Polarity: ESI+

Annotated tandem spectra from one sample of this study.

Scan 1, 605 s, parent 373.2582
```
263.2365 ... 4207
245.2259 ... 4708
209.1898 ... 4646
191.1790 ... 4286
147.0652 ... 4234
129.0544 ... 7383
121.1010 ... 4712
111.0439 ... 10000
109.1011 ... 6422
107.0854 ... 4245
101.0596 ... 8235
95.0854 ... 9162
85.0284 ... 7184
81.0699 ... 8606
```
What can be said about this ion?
Ion C20H37O6+, likely [M+H]+ of C20H36O6; structure open. Confidence 0.79.
Peaks:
- 263.2365 C18H31O+
- 245.2259 C18H29+
- 209.1898 C14H25O+
- 191.1790 C14H23+
- 147.0652 C6H11O4+
- 129.0544 C6H9O3+
- 111.0439 C6H7O2+
- 109.1011 C8H13+
- 107.0854 C8H11+
- 101.0596 C5H9O2+
- 95.0854 C7H11+
- 85.0284 C4H5O2+
- 81.0699 C6H9+

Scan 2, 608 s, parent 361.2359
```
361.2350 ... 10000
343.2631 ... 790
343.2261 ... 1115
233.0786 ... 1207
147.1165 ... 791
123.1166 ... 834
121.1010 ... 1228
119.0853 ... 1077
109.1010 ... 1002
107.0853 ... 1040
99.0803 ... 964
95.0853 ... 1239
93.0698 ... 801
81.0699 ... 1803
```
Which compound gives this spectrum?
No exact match. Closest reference: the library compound, CC1CCC2(CO)C(C(=O)O)=CCCC2C1(C)CCC(CO)CCO ([M+H-2H2O]+ 319.2268), shifted by +42.0106 (+C2H2O). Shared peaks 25, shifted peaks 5. That gives C22H33O4+. The link is tentative.
Peaks:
- 361.2350 C22H33O4+ precursor
- 343.2261 C22H31O3+ (H2O lost)
- 147.1165 C11H15+
- 123.1166 C9H15+
- 119.0853 C9H11+
- 109.1010 C8H13+
- 107.0853 C8H11+
- 95.0853 C7H11+
- 93.0698 C7H9+
- 81.0699 C6H9+

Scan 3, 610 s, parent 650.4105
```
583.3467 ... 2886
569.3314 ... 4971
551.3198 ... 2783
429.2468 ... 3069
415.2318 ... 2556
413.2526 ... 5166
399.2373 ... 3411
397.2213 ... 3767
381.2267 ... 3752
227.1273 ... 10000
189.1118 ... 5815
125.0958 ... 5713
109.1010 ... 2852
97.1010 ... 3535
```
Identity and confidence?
Ion C32H60NO12+, likely [M+NH4]+ of C32H56O12; structure open. Likely class: Glycerolipids. Confidence 0.99.
Peaks:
- 583.3467 C31H51O10+ (CH9NO2 lost)
- 569.3314 C30H49O10+ (C2H11NO2 lost)
- 551.3198 C30H47O9+ (C2H13NO3 lost)
- 429.2468 C22H37O8+
- 415.2318 C21H35O8+
- 413.2526 C22H37O7+
- 399.2373 C21H35O7+
- 227.1273 C12H19O4+
- 189.1118 C9H17O4+
- 125.0958 C8H13O+
- 109.1010 C8H13+
- 97.1010 C7H13+

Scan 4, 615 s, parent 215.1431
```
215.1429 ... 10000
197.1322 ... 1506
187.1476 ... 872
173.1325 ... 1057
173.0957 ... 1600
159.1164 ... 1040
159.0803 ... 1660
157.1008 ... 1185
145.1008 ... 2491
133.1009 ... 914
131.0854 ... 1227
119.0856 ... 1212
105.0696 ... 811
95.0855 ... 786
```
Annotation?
Ion formula C15H19O+; adduct and structure open. Likely class: Prenol lipids. Confidence 1.00.
Peaks:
- 215.1429 C15H19O+ precursor
- 197.1322 C15H17+ (H2O lost)
- 187.1476 C14H19+ (CO lost)
- 173.1325 C13H17+ (C2H2O lost)
- 173.0957 C12H13O+ (C3H6 lost)
- 159.0803 C11H11O+ (C4H8 lost)
- 157.1008 C12H13+ (C3H6O lost)
- 131.0854 C10H11+ (C5H8O lost)
- 119.0856 C9H11+ (C6H8O lost)
- 105.0696 C8H9+
- 95.0855 C7H11+

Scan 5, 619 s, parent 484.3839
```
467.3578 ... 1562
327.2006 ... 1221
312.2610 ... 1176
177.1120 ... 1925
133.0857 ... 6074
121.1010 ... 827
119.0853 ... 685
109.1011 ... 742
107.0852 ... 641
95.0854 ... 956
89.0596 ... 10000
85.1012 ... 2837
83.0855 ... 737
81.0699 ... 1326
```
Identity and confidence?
Ion C24H54NO8+, likely [M+NH4]+ of C24H50O8; structure open. Confidence 0.97.
Peaks:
- 467.3578 C24H51O8+ (NH3 lost)
- 327.2006 C14H31O8+
- 177.1120 C8H17O4+
- 119.0853 C9H11+
- 109.1011 C8H13+
- 107.0852 C8H11+
- 95.0854 C7H11+
- 89.0596 C4H9O2+
- 85.1012 C6H13+
- 83.0855 C6H11+
- 81.0699 C6H9+
Structure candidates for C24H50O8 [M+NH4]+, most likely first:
- CCCCCCCCCCOCCOCCOCCOCCOCCOCCOCCO, p=50%
- not listed, p=50%

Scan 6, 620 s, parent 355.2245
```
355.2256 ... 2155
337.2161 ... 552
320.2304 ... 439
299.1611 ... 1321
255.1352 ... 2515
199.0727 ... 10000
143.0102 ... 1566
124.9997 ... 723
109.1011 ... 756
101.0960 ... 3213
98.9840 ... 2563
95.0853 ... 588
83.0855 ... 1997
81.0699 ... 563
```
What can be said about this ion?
Ion C16H36O6P+, likely [M+H]+ of C16H35O6P; structure open. Likely class: Organic phosphoric acids and derivatives. Confidence 0.97.
Peaks:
- 355.2256 C16H36O6P+ precursor
- 299.1611 C12H28O6P+ (C4H8 lost)
- 255.1352 C10H24O5P+
- 199.0727 C6H16O5P+
- 143.0102 C2H8O5P+
- 124.9997 C2H6O4P+
- 109.1011 C8H13+
- 101.0960 C6H13O+
- 98.9840 H4O4P+
- 95.0853 C7H11+
- 83.0855 C6H11+
- 81.0699 C6H9+
Structure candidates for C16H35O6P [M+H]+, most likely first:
- CCCCOCCOP(=O)(OCCCC)OCCOCCCC (in silico), p=22%
- not listed, p=78%

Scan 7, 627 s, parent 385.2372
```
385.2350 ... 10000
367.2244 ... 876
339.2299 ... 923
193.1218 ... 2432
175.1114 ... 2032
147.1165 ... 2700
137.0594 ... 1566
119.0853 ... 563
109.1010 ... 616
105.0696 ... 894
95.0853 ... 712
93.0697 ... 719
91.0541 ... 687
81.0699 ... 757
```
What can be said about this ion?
Ion formula C24H33O4+; adduct and structure open. Confidence 1.00.
Peaks:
- 385.2350 C24H33O4+ precursor
- 193.1218 C12H17O2+
- 175.1114 C12H15O+
- 147.1165 C11H15+
- 137.0594 C8H9O2+
- 119.0853 C9H11+
- 109.1010 C8H13+
- 105.0696 C8H9+
- 95.0853 C7H11+
- 93.0697 C7H9+
- 91.0541 C7H7+
- 81.0699 C6H9+

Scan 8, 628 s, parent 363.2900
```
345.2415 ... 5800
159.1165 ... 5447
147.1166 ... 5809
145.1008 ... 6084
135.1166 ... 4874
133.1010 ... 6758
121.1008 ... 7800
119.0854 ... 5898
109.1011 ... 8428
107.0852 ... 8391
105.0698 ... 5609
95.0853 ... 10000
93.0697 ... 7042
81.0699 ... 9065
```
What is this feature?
Tentative composition C23H39O3+. Confidence 0.74.
Peaks:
- 147.1166 C11H15+
- 135.1166 C10H15+
- 119.0854 C9H11+
- 109.1011 C8H13+
- 107.0852 C8H11+
- 105.0698 C8H9+
- 95.0853 C7H11+
- 93.0697 C7H9+
- 81.0699 C6H9+

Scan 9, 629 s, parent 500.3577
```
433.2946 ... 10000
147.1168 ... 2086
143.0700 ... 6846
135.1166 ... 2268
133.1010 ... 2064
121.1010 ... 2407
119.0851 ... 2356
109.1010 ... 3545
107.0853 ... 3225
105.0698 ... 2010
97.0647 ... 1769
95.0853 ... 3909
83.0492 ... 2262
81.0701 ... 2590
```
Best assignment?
Ion C27H50NO7+, likely [M+NH4]+ of C27H46O7; structure open. Confidence 0.96.
Peaks:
- 433.2946 C26H41O5+ (CH9NO2 lost)
- 147.1168 C11H15+
- 143.0700 C7H11O3+
- 135.1166 C10H15+
- 119.0851 C9H11+
- 109.1010 C8H13+
- 107.0853 C8H11+
- 105.0698 C8H9+
- 97.0647 C6H9O+
- 95.0853 C7H11+
- 83.0492 C5H7O+
- 81.0701 C6H9+

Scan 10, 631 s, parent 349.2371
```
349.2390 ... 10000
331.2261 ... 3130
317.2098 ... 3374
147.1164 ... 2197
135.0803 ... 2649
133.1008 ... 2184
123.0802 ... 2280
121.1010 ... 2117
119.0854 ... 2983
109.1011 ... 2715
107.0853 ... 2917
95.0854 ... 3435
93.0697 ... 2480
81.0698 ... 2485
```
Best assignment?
No annotation.

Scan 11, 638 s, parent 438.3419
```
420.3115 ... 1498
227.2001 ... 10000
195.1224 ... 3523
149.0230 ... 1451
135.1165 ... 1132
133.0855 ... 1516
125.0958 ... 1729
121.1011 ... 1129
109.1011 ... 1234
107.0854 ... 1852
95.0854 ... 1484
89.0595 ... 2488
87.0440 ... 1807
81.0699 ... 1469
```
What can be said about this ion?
Ion C22H48NO7+, likely [M+NH4]+ of C22H44O7; structure open. Confidence 0.96.
Peaks:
- 227.2001 C14H27O2+
- 195.1224 C8H19O5+
- 135.1165 C10H15+
- 125.0958 C8H13O+
- 109.1011 C8H13+
- 107.0854 C8H11+
- 95.0854 C7H11+
- 89.0595 C4H9O2+
- 87.0440 C4H7O2+
- 81.0699 C6H9+
Structure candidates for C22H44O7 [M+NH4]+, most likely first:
- CCCCCCCCCCCC(=O)OCCOCCOCCOCCOCCO, p=44%
- not listed, p=56%

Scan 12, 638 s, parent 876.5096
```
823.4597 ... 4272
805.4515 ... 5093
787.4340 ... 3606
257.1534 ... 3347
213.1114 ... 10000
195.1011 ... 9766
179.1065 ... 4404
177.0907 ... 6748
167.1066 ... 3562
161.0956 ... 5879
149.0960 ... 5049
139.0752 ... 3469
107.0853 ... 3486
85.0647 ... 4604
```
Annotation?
Ion formula C47H74NO14+; adduct and structure open. Confidence 1.00.
Peaks:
- 823.4597 C47H67O12+ (2 H2O + NH3 lost)
- 805.4515 C47H65O11+ (H9NO3 lost)
- 257.1534 C17H21O2+
- 213.1114 C11H17O4+
- 195.1011 C11H15O3+
- 179.1065 C11H15O2+
- 177.0907 C11H13O2+
- 167.1066 C10H15O2+
- 161.0956 C11H13O+
- 149.0960 C10H13O+
- 139.0752 C8H11O2+
- 107.0853 C8H11+
- 85.0647 C5H9O+
